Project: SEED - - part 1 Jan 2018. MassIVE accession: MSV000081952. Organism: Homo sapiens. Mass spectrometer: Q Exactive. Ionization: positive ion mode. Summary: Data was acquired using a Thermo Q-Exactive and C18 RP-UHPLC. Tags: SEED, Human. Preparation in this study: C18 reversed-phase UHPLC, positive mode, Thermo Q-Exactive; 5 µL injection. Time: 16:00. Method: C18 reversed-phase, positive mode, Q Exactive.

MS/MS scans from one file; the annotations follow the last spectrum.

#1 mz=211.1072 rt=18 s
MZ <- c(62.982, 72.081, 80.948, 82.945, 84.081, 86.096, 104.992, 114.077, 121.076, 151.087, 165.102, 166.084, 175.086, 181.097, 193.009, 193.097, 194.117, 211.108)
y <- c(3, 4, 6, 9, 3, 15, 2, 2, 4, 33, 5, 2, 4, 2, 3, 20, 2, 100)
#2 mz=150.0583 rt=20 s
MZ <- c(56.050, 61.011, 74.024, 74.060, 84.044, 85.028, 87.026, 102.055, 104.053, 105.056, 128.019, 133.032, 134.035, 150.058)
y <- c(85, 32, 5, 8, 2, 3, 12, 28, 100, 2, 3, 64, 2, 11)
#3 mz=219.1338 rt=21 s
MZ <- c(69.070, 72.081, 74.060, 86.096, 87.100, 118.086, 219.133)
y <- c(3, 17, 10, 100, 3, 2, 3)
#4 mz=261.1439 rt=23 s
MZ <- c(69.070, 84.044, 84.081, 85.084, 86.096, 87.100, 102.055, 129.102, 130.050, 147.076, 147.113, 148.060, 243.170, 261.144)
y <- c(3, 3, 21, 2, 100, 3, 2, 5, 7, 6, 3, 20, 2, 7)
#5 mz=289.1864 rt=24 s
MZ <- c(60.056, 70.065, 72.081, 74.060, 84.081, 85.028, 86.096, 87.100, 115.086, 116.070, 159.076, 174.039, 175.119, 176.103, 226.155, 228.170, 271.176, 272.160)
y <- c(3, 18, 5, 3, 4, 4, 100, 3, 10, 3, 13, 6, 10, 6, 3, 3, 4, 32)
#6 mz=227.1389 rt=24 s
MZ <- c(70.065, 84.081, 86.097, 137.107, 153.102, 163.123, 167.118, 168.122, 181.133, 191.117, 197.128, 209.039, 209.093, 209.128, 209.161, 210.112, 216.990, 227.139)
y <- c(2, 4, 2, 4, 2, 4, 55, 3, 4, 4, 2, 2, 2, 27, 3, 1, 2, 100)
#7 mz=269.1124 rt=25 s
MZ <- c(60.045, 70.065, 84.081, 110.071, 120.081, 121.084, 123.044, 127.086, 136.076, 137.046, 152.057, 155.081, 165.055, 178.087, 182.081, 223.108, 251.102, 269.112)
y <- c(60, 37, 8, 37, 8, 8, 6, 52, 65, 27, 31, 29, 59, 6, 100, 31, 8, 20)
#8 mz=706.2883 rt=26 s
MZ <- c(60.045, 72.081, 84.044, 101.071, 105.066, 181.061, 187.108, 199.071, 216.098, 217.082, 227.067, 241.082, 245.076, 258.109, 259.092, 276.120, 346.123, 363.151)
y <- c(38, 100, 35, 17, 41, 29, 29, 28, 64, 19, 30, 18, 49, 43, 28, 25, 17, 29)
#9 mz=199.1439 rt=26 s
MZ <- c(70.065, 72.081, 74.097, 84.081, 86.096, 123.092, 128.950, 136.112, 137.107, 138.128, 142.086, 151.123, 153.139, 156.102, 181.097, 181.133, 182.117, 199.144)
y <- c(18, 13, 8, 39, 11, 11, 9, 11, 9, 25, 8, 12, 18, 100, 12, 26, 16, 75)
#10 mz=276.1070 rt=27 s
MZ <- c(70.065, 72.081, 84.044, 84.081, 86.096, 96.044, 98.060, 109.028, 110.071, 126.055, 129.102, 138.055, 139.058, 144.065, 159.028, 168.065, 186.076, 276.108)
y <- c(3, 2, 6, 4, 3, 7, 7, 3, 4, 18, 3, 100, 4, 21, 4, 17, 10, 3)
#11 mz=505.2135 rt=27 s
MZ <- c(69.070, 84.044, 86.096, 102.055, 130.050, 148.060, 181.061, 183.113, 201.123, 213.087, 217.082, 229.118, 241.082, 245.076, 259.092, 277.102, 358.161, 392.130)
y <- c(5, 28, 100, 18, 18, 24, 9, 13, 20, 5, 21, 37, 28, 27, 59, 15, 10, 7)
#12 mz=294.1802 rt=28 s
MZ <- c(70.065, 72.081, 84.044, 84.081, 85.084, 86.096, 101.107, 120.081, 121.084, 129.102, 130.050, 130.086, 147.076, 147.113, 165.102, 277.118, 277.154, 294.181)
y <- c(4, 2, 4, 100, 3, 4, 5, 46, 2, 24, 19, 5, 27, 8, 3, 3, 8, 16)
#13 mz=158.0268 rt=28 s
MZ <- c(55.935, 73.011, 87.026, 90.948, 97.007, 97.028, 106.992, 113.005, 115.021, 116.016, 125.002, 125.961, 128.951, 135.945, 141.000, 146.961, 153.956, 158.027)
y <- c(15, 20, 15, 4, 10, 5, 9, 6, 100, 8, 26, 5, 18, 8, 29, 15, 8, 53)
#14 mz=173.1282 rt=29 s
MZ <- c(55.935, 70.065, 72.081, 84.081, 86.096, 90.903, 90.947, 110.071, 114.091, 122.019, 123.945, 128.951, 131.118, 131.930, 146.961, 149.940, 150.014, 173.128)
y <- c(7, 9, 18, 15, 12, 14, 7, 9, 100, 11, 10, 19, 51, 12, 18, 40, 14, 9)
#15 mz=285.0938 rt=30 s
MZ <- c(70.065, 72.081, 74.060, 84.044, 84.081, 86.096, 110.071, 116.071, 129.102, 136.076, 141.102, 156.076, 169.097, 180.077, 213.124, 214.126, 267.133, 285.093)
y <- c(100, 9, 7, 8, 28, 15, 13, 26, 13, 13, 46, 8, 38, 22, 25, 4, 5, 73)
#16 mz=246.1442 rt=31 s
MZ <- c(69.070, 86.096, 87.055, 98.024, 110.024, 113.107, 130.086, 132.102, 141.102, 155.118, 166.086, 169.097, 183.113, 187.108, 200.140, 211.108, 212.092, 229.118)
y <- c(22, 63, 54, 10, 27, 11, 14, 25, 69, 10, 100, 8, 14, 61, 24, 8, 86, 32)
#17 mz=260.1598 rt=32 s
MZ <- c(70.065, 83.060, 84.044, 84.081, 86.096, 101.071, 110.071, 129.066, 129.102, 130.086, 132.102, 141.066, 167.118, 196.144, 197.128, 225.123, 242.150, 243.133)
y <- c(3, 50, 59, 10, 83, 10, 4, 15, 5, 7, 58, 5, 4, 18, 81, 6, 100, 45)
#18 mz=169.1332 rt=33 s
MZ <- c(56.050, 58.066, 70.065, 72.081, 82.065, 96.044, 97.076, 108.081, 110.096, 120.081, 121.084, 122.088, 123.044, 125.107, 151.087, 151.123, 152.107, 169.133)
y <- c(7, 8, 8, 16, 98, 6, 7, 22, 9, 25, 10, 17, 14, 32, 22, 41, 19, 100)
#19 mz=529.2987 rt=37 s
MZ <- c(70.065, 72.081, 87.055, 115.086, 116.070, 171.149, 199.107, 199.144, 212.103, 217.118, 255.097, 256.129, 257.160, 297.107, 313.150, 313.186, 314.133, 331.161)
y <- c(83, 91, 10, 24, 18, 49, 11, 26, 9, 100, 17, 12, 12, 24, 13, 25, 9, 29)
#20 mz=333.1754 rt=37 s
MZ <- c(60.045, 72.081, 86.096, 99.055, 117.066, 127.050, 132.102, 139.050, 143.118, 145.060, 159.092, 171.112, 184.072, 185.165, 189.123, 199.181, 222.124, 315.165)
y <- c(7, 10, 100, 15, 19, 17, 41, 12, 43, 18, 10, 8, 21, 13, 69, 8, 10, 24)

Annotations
1 (211.1072): The ion is C10H15N2O3+.
Fragment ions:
  72.081 C4H10N+ (loss of C6H5NO3)
  84.081 C5H10N+ (loss of C5H5NO3)
  86.096 C5H12N+ (loss of C5H3NO3)
  121.076 C7H9N2+ (loss of C3H6O3)
  151.087 C8H11N2O+ (loss of C2H4O2)
  165.102 C9H13N2O+ (loss of CH2O2)
  175.086 C10H11N2O+ (loss of 2 H2O)
  181.097 C9H13N2O2+ (loss of CH2O)
  193.097 C10H13N2O2+ (loss of H2O)
  211.108 precursor
2 (150.0583): Neutral formula C5H11NO2S ([M+H]+); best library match Methionine, SMILES CSCCC(N)C(=O)O.
Fragment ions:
  56.050 C3H6N+ (loss of C2H6O2S)
  61.011 C2H5S+ (loss of C3H7NO2)
  74.024 C2H4NO2+ (loss of C3H8S)
  74.060 C3H8NO+ (loss of C2H4OS)
  84.044 C4H6NO+ (loss of CH6OS)
  85.028 C4H5O2+ (loss of CH7NS)
  87.026 C4H7S+ (loss of CH5NO2)
  102.055 C4H8NO2+ (loss of CH4S)
  104.053 C4H10NS+ (loss of CH2O2)
  133.032 C5H9O2S+ (loss of NH3)
  150.058 precursor
3 (219.1338): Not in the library, but it fragments like gamma-Glutamyl-2-aminobutyric acid (CCC(NC(=O)CCC(N)C(=O)O)C(=O)O) offset by -13.9793 = +H2 -O. Formula C9H18N2O4, [M+H]+. Reads as a carbonyl reduced to CH2.
Fragment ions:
  69.070 C5H9+ (loss of C4H10N2O4)
  72.081 C4H10N+ (loss of C5H9NO4)
  74.060 C3H8NO+ (loss of C6H11NO3)
  86.096 C5H12N+ (loss of C4H7NO4)
  118.086 C5H12NO2+ (loss of C4H7NO2)
  219.133 precursor
4 (261.1439): [M+H]+ of Leu-Glu (C11H20N2O5); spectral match. CC(C)CC(N)C(=O)NC(CCC(=O)O)C(=O)O A positional isomer or stereoisomer could give the same spectrum.
Fragment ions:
  69.070 C5H9+ (loss of C6H12N2O5)
  84.044 C4H6NO+ (loss of C7H15NO4)
  84.081 C5H10N+ (loss of C6H11NO5)
  86.096 C5H12N+ (loss of C6H9NO5)
  102.055 C4H8NO2+ (loss of C7H13NO3)
  129.102 C6H13N2O+ (loss of C5H8O4)
  130.050 C5H8NO3+ (loss of C6H13NO2)
  147.076 C5H11N2O3+ (loss of C6H10O2)
  147.113 C6H15N2O2+ (loss of C5H6O3)
  148.060 C5H10NO4+ (loss of C6H11NO)
  261.144 precursor
5 (289.1864): Likely formula C12H24N4O4 ([M+H]+, ion C12H25N4O4+). Likely class: Carboxylic acids and derivatives.
Candidates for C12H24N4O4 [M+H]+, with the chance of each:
  CC(C)CC(N)C(=O)NC(CCCNC(N)=O)C(=O)O (in silico), p=16%
  not listed, p=84%
Fragment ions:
  70.065 C4H8N+
  72.081 C4H10N+
  84.081 C5H10N+
  86.096 C5H12N+
  115.086 C5H11N2O+ (loss of C7H14N2O3)
  159.076 C6H11N2O3+ (loss of C6H14N2O)
  175.119 C6H15N4O2+ (loss of C6H10O2)
  176.103 C6H14N3O3+ (loss of C6H11NO)
  271.176 C12H23N4O3+ (loss of H2O)
  272.160 C12H22N3O4+ (loss of NH3)
6 (227.1389): Likely formula C11H18N2O3 ([M+H]+, ion C11H19N2O3+).
Fragment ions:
  70.065 C4H8N+ (loss of C7H11NO3)
  84.081 C5H10N+ (loss of C6H9NO3)
  137.107 C8H13N2+ (loss of C3H6O3)
  163.123 C10H15N2+ (loss of CH2O2 + H2O)
  167.118 C9H15N2O+ (loss of C2H4O2)
  181.133 C10H17N2O+ (loss of CH2O2)
  191.117 C11H15N2O+ (loss of 2 H2O)
  197.128 C10H17N2O2+ (loss of CH2O)
  209.128 C11H17N2O2+ (loss of H2O)
  227.139 precursor
7 (269.1124): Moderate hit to Ser-Tyr, NC(CO)C(=O)NC(Cc1ccc(O)cc1)C(=O)O; C12H16N2O5 as [M+H]+. The formula is firmer than the structure.
Fragment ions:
  60.045 C2H6NO+
  123.044 C7H7O2+ (loss of C5H10N2O3)
  136.076 C8H10NO+ (loss of C4H7NO4)
  165.055 C9H9O3+ (loss of C3H8N2O2)
  178.087 C10H12NO2+ (loss of C2H5NO3)
  182.081 C9H12NO3+ (loss of C3H5NO2)
  223.108 C11H15N2O3+ (loss of CH2O2)
  251.102 C12H15N2O4+ (loss of H2O)
  269.112 precursor
8 (706.2883): Likely formula C27H43N7O15 ([M+H]+, ion C27H44N7O15+).
Fragment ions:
  60.045 C2H6NO+
  72.081 C4H10N+
  84.044 C4H6NO+
  101.071 C4H9N2O+
  105.066 C3H9N2O2+
  181.061 C8H9N2O3+
  187.108 C8H15N2O3+
  199.071 C8H11N2O4+
  216.098 C8H14N3O4+
  217.082 C8H13N2O5+
  245.076 C9H13N2O6+
  259.092 C10H15N2O6+
  363.151 C13H23N4O8+
9 (199.1439): Tentative composition C10H19N2O2+.
Fragment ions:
  70.065 C4H8N+ (loss of C6H11NO2)
  72.081 C4H10N+ (loss of C6H9NO2)
  74.097 C4H12N+ (loss of C6H7NO2)
  84.081 C5H10N+ (loss of C5H9NO2)
  86.096 C5H12N+ (loss of C5H7NO2)
  123.092 C7H11N2+ (loss of C3H8O2)
  136.112 C9H14N+ (loss of CH5NO2)
  137.107 C8H13N2+ (loss of C2H6O2)
  138.128 C9H16N+ (loss of CH3NO2)
  142.086 C7H12NO2+ (loss of C3H7N)
  151.123 C9H15N2+ (loss of CH4O2)
  153.139 C9H17N2+ (loss of CH2O2)
  156.102 C8H14NO2+ (loss of C2H5N)
  181.133 C10H17N2O+ (loss of H2O)
  182.117 C10H16NO2+ (loss of NH3)
  199.144 precursor
10 (276.1070): The ion is C11H18NO7+. Likely class: Organooxygen compounds.
Fragment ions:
  84.044 C4H6NO+ (loss of C7H12O6)
  84.081 C5H10N+ (loss of C6H8O7)
  96.044 C5H6NO+ (loss of C6H12O6)
  98.060 C5H8NO+ (loss of C6H10O6)
  126.055 C6H8NO2+ (loss of C5H10O5)
  138.055 C7H8NO2+ (loss of C4H10O5)
  144.065 C6H10NO3+ (loss of C5H8O4)
  168.065 C8H10NO3+ (loss of C3H8O4)
  186.076 C8H12NO4+ (loss of C3H6O3)
  276.108 precursor
11 (505.2135): Likely formula C20H32N4O11 ([M+H]+, ion C20H33N4O11+).
Candidates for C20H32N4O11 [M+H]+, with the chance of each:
  CCC(C)C(N)C(=O)NC(CC(=O)O)C(=O)NC(CCC(=O)O)C(=O)NC(CCC(=O)O)C(=O)O (in silico), p=15%
  not listed, p=85%
Fragment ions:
  69.070 C5H9+
  84.044 C4H6NO+
  86.096 C5H12N+
  102.055 C4H8NO2+
  130.050 C5H8NO3+
  148.060 C5H10NO4+
  181.061 C8H9N2O3+
  183.113 C9H15N2O2+
  201.123 C9H17N2O3+
  213.087 C9H13N2O4+
  217.082 C8H13N2O5+
  229.118 C10H17N2O4+
  241.082 C10H13N2O5+
  245.076 C9H13N2O6+
  259.092 C10H15N2O6+
  277.102 C10H17N2O7+
  358.161 C15H24N3O7+ (loss of C5H9NO4)
  392.130 C14H22N3O10+ (loss of C6H11NO)
12 (294.1802): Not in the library, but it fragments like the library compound (NCCCCC(NC(=O)Cc1ccccc1)C(=O)O) offset by +29.0265 = +CH3N. So [M+H]+ of C15H23N3O3. Treat the relationship as a lead only.
Fragment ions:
  84.081 C5H10N+
  101.107 C5H13N2+ (loss of C10H11NO3)
  120.081 C8H10N+ (loss of C7H14N2O3)
  129.102 C6H13N2O+ (loss of C9H11NO2)
  130.086 C6H12NO2+ (loss of C9H12N2O)
  147.113 C6H15N2O2+ (loss of C9H9NO)
  165.102 C9H13N2O+ (loss of C6H11NO2)
  277.154 C15H21N2O3+ (loss of NH3)
  294.181 precursor
13 (158.0268): The ion is C6H8NO2S+.
Fragment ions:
  73.011 C3H5S+ (loss of C3H3NO2)
  87.026 C4H7S+ (loss of C2HNO2)
  97.028 C5H5O2+ (loss of CH3NS)
  113.005 C5H5OS+ (loss of CH3NO)
  115.021 C5H7OS+ (loss of HNCO)
  116.016 C4H6NOS+ (loss of C2H2O)
  141.000 C6H5O2S+ (loss of NH3)
  158.027 precursor
14 (173.1282): The ion is C8H17N2O2+. Likely class: Carboxylic acids and derivatives. May be an in-source fragment.
Fragment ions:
  70.065 C4H8N+ (loss of C4H9NO2)
  72.081 C4H10N+ (loss of C4H7NO2)
  84.081 C5H10N+ (loss of C3H7NO2)
  86.096 C5H12N+ (loss of C3H5NO2)
  114.091 C6H12NO+ (loss of C2H5NO)
  131.118 C6H15N2O+ (loss of C2H2O)
  173.128 precursor
15 (285.0938): Formula only (level 4): C9H12N6O5, [M+H]+.
Fragment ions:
  70.065 C4H8N+
  72.081 C4H10N+
  74.060 C3H8NO+
  84.044 C4H6NO+
  84.081 C5H10N+
  110.071 C5H8N3+ (loss of C4H5N3O5)
  116.071 C5H10NO2+ (loss of C4H3N5O3)
  129.102 C6H13N2O+ (loss of C3N4O4)
  141.102 C7H13N2O+ (loss of C2N4O4)
  156.076 C6H10N3O2+ (loss of C3H3N3O3)
  180.077 C8H10N3O2+ (loss of CH3N3O3)
  285.093 precursor
16 (246.1442): Likely formula C10H19N3O4 ([M+H]+, ion C10H20N3O4+).
Candidates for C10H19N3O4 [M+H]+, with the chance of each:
  Asparaginyl-Isoleucine, CCC(C)C(NC(=O)C(N)CC(N)=O)C(=O)O, p=18%
  Asn-Leu, CC(C)CC(NC(=O)C(N)CC(N)=O)C(=O)O, p=4%
  not listed, p=78%
Fragment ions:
  69.070 C5H9+ (loss of C5H11N3O4)
  86.096 C5H12N+ (loss of C5H8N2O4)
  87.055 C3H7N2O+ (loss of C7H13NO3)
  98.024 C4H4NO2+ (loss of C6H16N2O2)
  110.024 C5H4NO2+ (loss of C5H16N2O2)
  113.107 C6H13N2+ (loss of C4H7NO4)
  130.086 C6H12NO2+ (loss of C4H8N2O2)
  132.102 C6H14NO2+ (loss of C4H6N2O2)
  141.102 C7H13N2O+ (loss of C3H7NO3)
  155.118 C8H15N2O+ (loss of C2H5NO3)
  166.086 C9H12NO2+ (loss of CH8N2O2)
  169.097 C8H13N2O2+ (loss of C2H7NO2)
  183.113 C9H15N2O2+ (loss of CH5NO2)
  187.108 C8H15N2O3+ (loss of C2H5NO)
  211.108 C10H15N2O3+ (loss of H2O + NH3)
  229.118 C10H17N2O4+ (loss of NH3)
17 (260.1598): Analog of gamma-Glutamylleucine (CC(C)CC(NC(=O)CCC(N)C(=O)O)C(=O)O); mass difference -0.9840, +HN -O. Likely C11H21N3O4, observed as [M+H]+. Treat the relationship as a lead only.
Fragment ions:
  83.060 C4H7N2+ (loss of C7H15NO4)
  84.044 C4H6NO+ (loss of C7H16N2O3)
  86.096 C5H12N+ (loss of C6H10N2O4)
  101.071 C4H9N2O+ (loss of C7H13NO3)
  129.066 C5H9N2O2+ (loss of C6H13NO2)
  132.102 C6H14NO2+ (loss of C5H8N2O2)
  141.066 C6H9N2O2+ (loss of C5H13NO2)
  197.128 C10H17N2O2+ (loss of CH5NO2)
  242.150 C11H20N3O3+ (loss of H2O)
  243.133 C11H19N2O4+ (loss of NH3)
18 (169.1332): The ion is C9H17N2O+.
Fragment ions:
  56.050 C3H6N+ (loss of C6H11NO)
  58.066 C3H8N+ (loss of C6H9NO)
  70.065 C4H8N+ (loss of C5H9NO)
  72.081 C4H10N+ (loss of C5H7NO)
  82.065 C5H8N+ (loss of C4H9NO)
  96.044 C5H6NO+ (loss of C4H11N)
  97.076 C5H9N2+ (loss of C4H8O)
  108.081 C7H10N+ (loss of C2H7NO)
  110.096 C7H12N+ (loss of C2H5NO)
  120.081 C8H10N+ (loss of CH7NO)
  125.107 C7H13N2+ (loss of C2H4O)
  151.123 C9H15N2+ (loss of H2O)
  152.107 C9H14NO+ (loss of NH3)
  169.133 precursor
19 (529.2987): Likely formula C23H40N6O8 ([M+H]+, ion C23H41N6O8+). Likely class: Polypeptides.
Candidates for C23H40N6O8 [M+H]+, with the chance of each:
  CC(C)C(N)C(=O)NC(C(=O)NC(CC(N)=O)C(=O)N1CCCC1C(=O)NC(C(=O)O)C(C)O)C(C)C (in silico), p=17%
  not listed, p=83%
Fragment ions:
  70.065 C4H8N+
  72.081 C4H10N+
  87.055 C3H7N2O+
  115.086 C5H11N2O+
  116.070 C5H10NO2+
  171.149 C9H19N2O+
  199.107 C9H15N2O3+
  199.144 C10H19N2O2+
  212.103 C9H14N3O3+
  217.118 C9H17N2O4+
  255.097 C11H15N2O5+
  256.129 C11H18N3O4+
  257.160 C11H21N4O3+
  297.107 C13H17N2O6+
  313.150 C13H21N4O5+
  331.161 C13H23N4O6+ (loss of C10H18N2O2)
20 (333.1754): Likely formula C13H24N4O6 ([M+H]+, ion C13H25N4O6+). Likely class: Polypeptides.
Candidates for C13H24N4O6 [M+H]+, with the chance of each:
  CC(C)CC(NC(=O)CNC(=O)CNC(=O)C(N)CO)C(=O)O (in silico), p=13%
  Gly-Ser-Gly-Leu, CC(C)CC(NC(=O)CNC(=O)C(CO)NC(=O)CN)C(=O)O, p=7%
  CCC(C)C(NC(=O)CNC(=O)CNC(=O)C(N)CO)C(=O)O (in silico), p=6%
  not listed, p=74%
Fragment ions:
  60.045 C2H6NO+
  72.081 C4H10N+
  86.096 C5H12N+
  99.055 C4H7N2O+
  117.066 C4H9N2O2+
  127.050 C5H7N2O2+
  132.102 C6H14NO2+
  139.050 C6H7N2O2+ (loss of C7H18N2O4)
  143.118 C7H15N2O+ (loss of C6H10N2O5)
  145.060 C5H9N2O3+ (loss of C8H16N2O3)
  159.092 C10H11N2+ (loss of C3H14N2O6)
  171.112 C8H15N2O2+ (loss of C5H10N2O4)
  184.072 C7H10N3O3+ (loss of C6H15NO3)
  185.165 C10H21N2O+ (loss of C3H4N2O5)
  189.123 C8H17N2O3+ (loss of C5H8N2O3)
  199.181 C11H23N2O+ (loss of C2H2N2O5)
  222.124 C11H16N3O2+ (loss of C2H9NO4)
  315.165 C13H23N4O5+ (loss of H2O)
